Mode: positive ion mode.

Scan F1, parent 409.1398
409.1416,1.00 <precursor>
391.1299,0.41 <C22H19N2O5+ loss of H2O>
381.1465,0.30
377.1125,0.07 <C21H17N2O5+ loss of CH4O>
363.1355,0.14
359.1029,0.15 <C21H15N2O4+ loss of CH6O2>
345.1255,0.04
341.0929,0.04 <C21H13N2O3+ loss of CH8O3>
331.1096,0.07
321.0881,0.04 <C18H13N2O4+ loss of C4H8O2>
319.0720,0.05 <C18H11N2O4+ loss of C4H10O2>
313.0963,0.05
289.0984,0.12
289.0624,0.10
263.0821,0.04 <C16H11N2O2+ loss of C6H10O4>
250.1624,0.06
227.0825,0.04 <C13H11N2O2+ loss of C9H10O4>
165.0547,0.07 <C9H9O3+>
137.0791,0.05
136.0759,0.08 <C8H10NO+>
86.0966,0.11 <C5H12N+>
83.0496,0.05 <C5H7O+>
Result: Ion C22H21N2O6+, likely [M+H]+ of C22H20N2O6; structure open. Estimated probability 0.92. tR 184 s.
Chance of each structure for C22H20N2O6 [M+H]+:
- COC(=O)C1=COC(O)C2C1Cc1nc(C(=O)O)cc3c4ccccc4n(c13)C2C 13%
- COC(=O)C1=COC(C)C2C1Cc1nc(C(=O)O)cc3c4ccccc4n(c13)C2O (in silico) 8%
- C=CC1C(O)OC=C(C(=O)OC)C1Cc1nc(C(=O)O)cc2c1[nH]c1ccccc12 (in silico) 3%
- none of these 76%

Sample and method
Source given for the study: environmental samples
Instrument: Q Exactive
Method: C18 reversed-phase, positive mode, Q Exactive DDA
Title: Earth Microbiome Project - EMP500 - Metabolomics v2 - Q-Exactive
